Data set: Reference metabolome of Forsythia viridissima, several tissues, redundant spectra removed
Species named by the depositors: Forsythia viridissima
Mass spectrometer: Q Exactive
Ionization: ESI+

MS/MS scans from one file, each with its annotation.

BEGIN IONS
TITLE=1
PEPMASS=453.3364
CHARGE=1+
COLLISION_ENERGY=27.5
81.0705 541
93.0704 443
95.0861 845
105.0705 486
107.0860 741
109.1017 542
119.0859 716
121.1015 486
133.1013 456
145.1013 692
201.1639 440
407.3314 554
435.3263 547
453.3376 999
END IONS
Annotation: The ion is C30H45O3+. Likely class: Prenol lipids. Confidence 1.00.
Peak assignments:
- 81.0705 = C6H9+
- 93.0704 = C7H9+
- 95.0861 = C7H11+
- 105.0705 = C8H9+
- 107.0860 = C8H11+
- 109.1017 = C8H13+
- 119.0859 = C9H11+
- 121.1015 = C9H13+
- 133.1013 = C10H13+
- 145.1013 = C11H13+
- 201.1639 = C15H21+
- 407.3314 = C29H43O+ (CH2O2 lost)
- 435.3263 = C30H43O2+ (H2O lost)
- 453.3376 = C30H45O3+ (precursor)

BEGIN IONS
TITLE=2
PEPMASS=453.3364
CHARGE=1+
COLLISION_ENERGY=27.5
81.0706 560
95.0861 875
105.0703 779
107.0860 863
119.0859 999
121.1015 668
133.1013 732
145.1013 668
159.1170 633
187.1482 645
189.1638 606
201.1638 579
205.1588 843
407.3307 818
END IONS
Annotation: The ion is C30H45O3+. Likely class: Prenol lipids. Confidence 1.00.
Peak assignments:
- 81.0706 = C6H9+
- 95.0861 = C7H11+
- 105.0703 = C8H9+
- 107.0860 = C8H11+
- 119.0859 = C9H11+
- 121.1015 = C9H13+
- 133.1013 = C10H13+
- 145.1013 = C11H13+
- 159.1170 = C12H15+
- 187.1482 = C14H19+
- 189.1638 = C14H21+
- 201.1638 = C15H21+
- 205.1588 = C14H21O+
- 407.3307 = C29H43O+ (CH2O2 lost)

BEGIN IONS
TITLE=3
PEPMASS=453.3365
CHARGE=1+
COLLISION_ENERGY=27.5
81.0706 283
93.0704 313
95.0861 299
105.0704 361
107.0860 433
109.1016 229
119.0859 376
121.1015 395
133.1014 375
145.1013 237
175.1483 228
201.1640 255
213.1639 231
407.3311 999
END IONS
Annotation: The ion is C30H45O3+. Likely class: Prenol lipids. Confidence 1.00.
Peak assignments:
- 81.0706 = C6H9+
- 93.0704 = C7H9+
- 95.0861 = C7H11+
- 105.0704 = C8H9+
- 107.0860 = C8H11+
- 109.1016 = C8H13+
- 119.0859 = C9H11+
- 121.1015 = C9H13+
- 133.1014 = C10H13+
- 145.1013 = C11H13+
- 175.1483 = C13H19+
- 201.1640 = C15H21+
- 213.1639 = C16H21+
- 407.3311 = C29H43O+ (CH2O2 lost)

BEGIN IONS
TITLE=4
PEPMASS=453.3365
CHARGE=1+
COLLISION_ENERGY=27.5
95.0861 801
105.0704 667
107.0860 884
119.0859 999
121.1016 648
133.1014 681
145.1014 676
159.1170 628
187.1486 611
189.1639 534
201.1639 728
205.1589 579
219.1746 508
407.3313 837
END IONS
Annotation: The ion is C30H45O3+. Likely class: Prenol lipids. Confidence 1.00.
Peak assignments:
- 95.0861 = C7H11+
- 105.0704 = C8H9+
- 107.0860 = C8H11+
- 119.0859 = C9H11+
- 121.1016 = C9H13+
- 133.1014 = C10H13+
- 145.1014 = C11H13+
- 159.1170 = C12H15+
- 187.1486 = C14H19+
- 189.1639 = C14H21+
- 201.1639 = C15H21+
- 205.1589 = C14H21O+
- 219.1746 = C15H23O+
- 407.3313 = C29H43O+ (CH2O2 lost)

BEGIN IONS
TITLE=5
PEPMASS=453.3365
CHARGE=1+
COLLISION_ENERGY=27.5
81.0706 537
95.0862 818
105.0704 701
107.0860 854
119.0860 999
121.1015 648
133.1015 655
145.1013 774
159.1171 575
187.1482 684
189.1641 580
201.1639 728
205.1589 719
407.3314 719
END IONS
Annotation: The ion is C30H45O3+. Likely class: Prenol lipids. Confidence 1.00.
Peak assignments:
- 81.0706 = C6H9+
- 95.0862 = C7H11+
- 105.0704 = C8H9+
- 107.0860 = C8H11+
- 119.0860 = C9H11+
- 121.1015 = C9H13+
- 133.1015 = C10H13+
- 145.1013 = C11H13+
- 159.1171 = C12H15+
- 187.1482 = C14H19+
- 189.1641 = C14H21+
- 201.1639 = C15H21+
- 205.1589 = C14H21O+
- 407.3314 = C29H43O+ (CH2O2 lost)

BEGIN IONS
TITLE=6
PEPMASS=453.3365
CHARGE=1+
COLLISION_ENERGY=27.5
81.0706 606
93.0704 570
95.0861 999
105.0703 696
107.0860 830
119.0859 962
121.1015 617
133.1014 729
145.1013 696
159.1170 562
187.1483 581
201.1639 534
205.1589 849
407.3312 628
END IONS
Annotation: The ion is C30H45O3+. Likely class: Prenol lipids. Confidence 1.00.
Peak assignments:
- 81.0706 = C6H9+
- 93.0704 = C7H9+
- 95.0861 = C7H11+
- 105.0703 = C8H9+
- 107.0860 = C8H11+
- 119.0859 = C9H11+
- 121.1015 = C9H13+
- 133.1014 = C10H13+
- 145.1013 = C11H13+
- 159.1170 = C12H15+
- 187.1483 = C14H19+
- 201.1639 = C15H21+
- 205.1589 = C14H21O+
- 407.3312 = C29H43O+ (CH2O2 lost)

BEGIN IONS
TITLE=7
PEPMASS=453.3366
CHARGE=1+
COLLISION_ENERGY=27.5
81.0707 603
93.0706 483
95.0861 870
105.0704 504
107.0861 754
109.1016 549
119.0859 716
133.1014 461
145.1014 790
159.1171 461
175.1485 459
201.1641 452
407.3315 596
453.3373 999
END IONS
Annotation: The ion is C30H45O3+. Likely class: Prenol lipids. Confidence 1.00.
Peak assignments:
- 81.0707 = C6H9+
- 93.0706 = C7H9+
- 95.0861 = C7H11+
- 105.0704 = C8H9+
- 107.0861 = C8H11+
- 109.1016 = C8H13+
- 119.0859 = C9H11+
- 133.1014 = C10H13+
- 145.1014 = C11H13+
- 159.1171 = C12H15+
- 175.1485 = C13H19+
- 201.1641 = C15H21+
- 407.3315 = C29H43O+ (CH2O2 lost)
- 453.3373 = C30H45O3+ (precursor)

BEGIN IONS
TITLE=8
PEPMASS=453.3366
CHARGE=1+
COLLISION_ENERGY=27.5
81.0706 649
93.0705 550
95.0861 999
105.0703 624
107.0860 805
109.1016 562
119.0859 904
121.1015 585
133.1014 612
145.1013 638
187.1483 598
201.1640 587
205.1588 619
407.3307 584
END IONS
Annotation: The ion is C30H45O3+. Likely class: Prenol lipids. Confidence 1.00.
Peak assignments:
- 81.0706 = C6H9+
- 93.0705 = C7H9+
- 95.0861 = C7H11+
- 105.0703 = C8H9+
- 107.0860 = C8H11+
- 109.1016 = C8H13+
- 119.0859 = C9H11+
- 121.1015 = C9H13+
- 133.1014 = C10H13+
- 145.1013 = C11H13+
- 187.1483 = C14H19+
- 201.1640 = C15H21+
- 205.1588 = C14H21O+
- 407.3307 = C29H43O+ (CH2O2 lost)

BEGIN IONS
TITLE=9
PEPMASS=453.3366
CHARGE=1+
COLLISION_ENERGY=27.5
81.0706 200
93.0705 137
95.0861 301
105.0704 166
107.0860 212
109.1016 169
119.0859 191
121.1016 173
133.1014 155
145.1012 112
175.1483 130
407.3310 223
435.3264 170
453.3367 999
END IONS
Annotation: The ion is C30H45O3+. Likely class: Prenol lipids. Confidence 1.00.
Peak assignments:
- 81.0706 = C6H9+
- 93.0705 = C7H9+
- 95.0861 = C7H11+
- 105.0704 = C8H9+
- 107.0860 = C8H11+
- 109.1016 = C8H13+
- 119.0859 = C9H11+
- 121.1016 = C9H13+
- 133.1014 = C10H13+
- 145.1012 = C11H13+
- 175.1483 = C13H19+
- 407.3310 = C29H43O+ (CH2O2 lost)
- 435.3264 = C30H43O2+ (H2O lost)
- 453.3367 = C30H45O3+ (precursor)

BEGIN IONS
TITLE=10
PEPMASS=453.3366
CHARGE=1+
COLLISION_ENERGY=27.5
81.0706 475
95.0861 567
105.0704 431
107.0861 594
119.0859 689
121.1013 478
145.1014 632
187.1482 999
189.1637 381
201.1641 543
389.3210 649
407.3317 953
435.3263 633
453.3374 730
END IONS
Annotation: The ion is C30H45O3+. Likely class: Prenol lipids. Confidence 0.99.
Peak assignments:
- 81.0706 = C6H9+
- 95.0861 = C7H11+
- 105.0704 = C8H9+
- 107.0861 = C8H11+
- 119.0859 = C9H11+
- 121.1013 = C9H13+
- 145.1014 = C11H13+
- 187.1482 = C14H19+
- 189.1637 = C14H21+
- 201.1641 = C15H21+
- 389.3210 = C29H41+ (CH2O2 + H2O lost)
- 407.3317 = C29H43O+ (CH2O2 lost)
- 435.3263 = C30H43O2+ (H2O lost)
- 453.3374 = C30H45O3+ (precursor)

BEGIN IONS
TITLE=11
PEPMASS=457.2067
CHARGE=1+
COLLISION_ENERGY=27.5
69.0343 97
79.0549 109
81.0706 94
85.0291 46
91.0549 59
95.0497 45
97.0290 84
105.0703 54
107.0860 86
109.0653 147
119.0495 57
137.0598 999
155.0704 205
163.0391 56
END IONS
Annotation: The ion is C22H33O10+. Confidence 0.98.
Peak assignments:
- 69.0343 = C4H5O+
- 79.0549 = C6H7+
- 81.0706 = C6H9+
- 85.0291 = C4H5O2+
- 91.0549 = C7H7+
- 95.0497 = C6H7O+
- 97.0290 = C5H5O2+
- 105.0703 = C8H9+
- 107.0860 = C8H11+
- 109.0653 = C7H9O+
- 119.0495 = C8H7O+
- 137.0598 = C8H9O2+
- 155.0704 = C8H11O3+
- 163.0391 = C9H7O3+

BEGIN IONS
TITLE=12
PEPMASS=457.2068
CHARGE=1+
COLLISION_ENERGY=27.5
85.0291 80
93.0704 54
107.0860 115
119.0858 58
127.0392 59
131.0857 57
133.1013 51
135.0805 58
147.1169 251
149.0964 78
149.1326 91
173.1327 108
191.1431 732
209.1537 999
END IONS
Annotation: The ion is C22H33O10+. Confidence 0.99.
Peak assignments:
- 85.0291 = C4H5O2+
- 93.0704 = C7H9+
- 107.0860 = C8H11+
- 119.0858 = C9H11+
- 127.0392 = C6H7O3+
- 131.0857 = C10H11+
- 133.1013 = C10H13+
- 135.0805 = C9H11O+
- 147.1169 = C11H15+
- 149.0964 = C10H13O+
- 149.1326 = C11H17+
- 173.1327 = C13H17+
- 191.1431 = C13H19O+
- 209.1537 = C13H21O2+

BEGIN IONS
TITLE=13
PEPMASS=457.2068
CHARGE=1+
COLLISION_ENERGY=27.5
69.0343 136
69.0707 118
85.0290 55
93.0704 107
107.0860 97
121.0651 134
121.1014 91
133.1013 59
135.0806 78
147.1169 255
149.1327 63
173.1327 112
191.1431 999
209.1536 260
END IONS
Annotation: The ion is C22H33O10+. Confidence 0.99.
Peak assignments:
- 69.0343 = C4H5O+
- 69.0707 = C5H9+
- 85.0290 = C4H5O2+
- 93.0704 = C7H9+
- 107.0860 = C8H11+
- 121.0651 = C8H9O+
- 121.1014 = C9H13+
- 133.1013 = C10H13+
- 135.0806 = C9H11O+
- 147.1169 = C11H15+
- 149.1327 = C11H17+
- 173.1327 = C13H17+
- 191.1431 = C13H19O+
- 209.1536 = C13H21O2+

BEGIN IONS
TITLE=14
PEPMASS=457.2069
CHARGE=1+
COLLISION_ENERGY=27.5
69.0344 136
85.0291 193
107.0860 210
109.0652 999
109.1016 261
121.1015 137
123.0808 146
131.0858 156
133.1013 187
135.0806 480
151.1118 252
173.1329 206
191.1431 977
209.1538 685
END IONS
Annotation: The ion is C22H33O10+. Confidence 0.99.
Peak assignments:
- 69.0344 = C4H5O+
- 85.0291 = C4H5O2+
- 107.0860 = C8H11+
- 109.0652 = C7H9O+
- 109.1016 = C8H13+
- 121.1015 = C9H13+
- 123.0808 = C8H11O+
- 131.0858 = C10H11+
- 133.1013 = C10H13+
- 135.0806 = C9H11O+
- 151.1118 = C10H15O+
- 173.1329 = C13H17+
- 191.1431 = C13H19O+
- 209.1538 = C13H21O2+

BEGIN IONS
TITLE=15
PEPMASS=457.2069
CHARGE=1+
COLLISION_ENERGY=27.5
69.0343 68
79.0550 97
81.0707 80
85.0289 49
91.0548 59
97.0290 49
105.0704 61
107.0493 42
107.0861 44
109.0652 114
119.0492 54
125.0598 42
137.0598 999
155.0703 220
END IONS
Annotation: The ion is C22H33O10+. Confidence 0.98.
Peak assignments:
- 69.0343 = C4H5O+
- 79.0550 = C6H7+
- 81.0707 = C6H9+
- 85.0289 = C4H5O2+
- 91.0548 = C7H7+
- 97.0290 = C5H5O2+
- 105.0704 = C8H9+
- 107.0493 = C7H7O+
- 107.0861 = C8H11+
- 109.0652 = C7H9O+
- 119.0492 = C8H7O+
- 125.0598 = C7H9O2+
- 137.0598 = C8H9O2+
- 155.0703 = C8H11O3+

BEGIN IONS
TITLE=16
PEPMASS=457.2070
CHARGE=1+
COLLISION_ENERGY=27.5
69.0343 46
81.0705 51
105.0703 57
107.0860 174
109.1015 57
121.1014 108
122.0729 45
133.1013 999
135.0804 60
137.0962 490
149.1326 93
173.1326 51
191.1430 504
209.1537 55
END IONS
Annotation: The ion is C22H33O10+. Likely class: Fatty Acyls. Confidence 0.98.
Peak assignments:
- 69.0343 = C4H5O+
- 81.0705 = C6H9+
- 105.0703 = C8H9+
- 107.0860 = C8H11+
- 109.1015 = C8H13+
- 121.1014 = C9H13+
- 133.1013 = C10H13+
- 135.0804 = C9H11O+
- 137.0962 = C9H13O+
- 149.1326 = C11H17+
- 173.1326 = C13H17+
- 191.1430 = C13H19O+
- 209.1537 = C13H21O2+

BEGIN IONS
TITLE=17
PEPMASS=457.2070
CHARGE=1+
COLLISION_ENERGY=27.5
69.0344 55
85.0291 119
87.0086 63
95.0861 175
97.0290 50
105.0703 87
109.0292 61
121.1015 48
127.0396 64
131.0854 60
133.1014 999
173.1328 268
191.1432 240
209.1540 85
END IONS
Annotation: The ion is C22H33O10+. Confidence 1.00.
Peak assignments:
- 69.0344 = C4H5O+
- 85.0291 = C4H5O2+
- 87.0086 = C3H3O3+
- 95.0861 = C7H11+
- 97.0290 = C5H5O2+
- 105.0703 = C8H9+
- 109.0292 = C6H5O2+
- 121.1015 = C9H13+
- 127.0396 = C6H7O3+
- 131.0854 = C10H11+
- 133.1014 = C10H13+
- 173.1328 = C13H17+
- 191.1432 = C13H19O+
- 209.1540 = C13H21O2+

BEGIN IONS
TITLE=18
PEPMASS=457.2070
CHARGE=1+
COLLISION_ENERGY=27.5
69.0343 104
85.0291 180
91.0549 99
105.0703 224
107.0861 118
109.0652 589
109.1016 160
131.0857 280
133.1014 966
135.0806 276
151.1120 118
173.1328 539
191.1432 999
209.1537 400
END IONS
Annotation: The ion is C22H33O10+. Confidence 0.99.
Peak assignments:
- 69.0343 = C4H5O+
- 85.0291 = C4H5O2+
- 91.0549 = C7H7+
- 105.0703 = C8H9+
- 107.0861 = C8H11+
- 109.0652 = C7H9O+
- 109.1016 = C8H13+
- 131.0857 = C10H11+
- 133.1014 = C10H13+
- 135.0806 = C9H11O+
- 151.1120 = C10H15O+
- 173.1328 = C13H17+
- 191.1432 = C13H19O+
- 209.1537 = C13H21O2+

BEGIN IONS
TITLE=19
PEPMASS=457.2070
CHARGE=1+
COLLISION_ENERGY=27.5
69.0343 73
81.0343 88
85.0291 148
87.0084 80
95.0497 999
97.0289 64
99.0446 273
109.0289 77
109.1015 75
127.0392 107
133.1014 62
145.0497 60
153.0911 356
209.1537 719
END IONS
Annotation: The ion is C22H33O10+. Confidence 0.98.
Peak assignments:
- 69.0343 = C4H5O+
- 81.0343 = C5H5O+
- 85.0291 = C4H5O2+
- 87.0084 = C3H3O3+
- 95.0497 = C6H7O+
- 97.0289 = C5H5O2+
- 99.0446 = C5H7O2+
- 109.0289 = C6H5O2+
- 109.1015 = C8H13+
- 127.0392 = C6H7O3+
- 133.1014 = C10H13+
- 145.0497 = C6H9O4+
- 153.0911 = C9H13O2+
- 209.1537 = C13H21O2+

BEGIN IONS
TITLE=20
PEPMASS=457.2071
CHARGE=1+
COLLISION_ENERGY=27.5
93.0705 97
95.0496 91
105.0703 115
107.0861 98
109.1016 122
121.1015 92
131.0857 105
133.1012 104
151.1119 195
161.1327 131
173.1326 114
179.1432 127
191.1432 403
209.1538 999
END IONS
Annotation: The ion is C22H33O10+. Confidence 0.95.
Peak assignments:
- 93.0705 = C7H9+
- 95.0496 = C6H7O+
- 105.0703 = C8H9+
- 107.0861 = C8H11+
- 109.1016 = C8H13+
- 121.1015 = C9H13+
- 131.0857 = C10H11+
- 133.1012 = C10H13+
- 151.1119 = C10H15O+
- 161.1327 = C12H17+
- 173.1326 = C13H17+
- 179.1432 = C12H19O+
- 191.1432 = C13H19O+
- 209.1538 = C13H21O2+
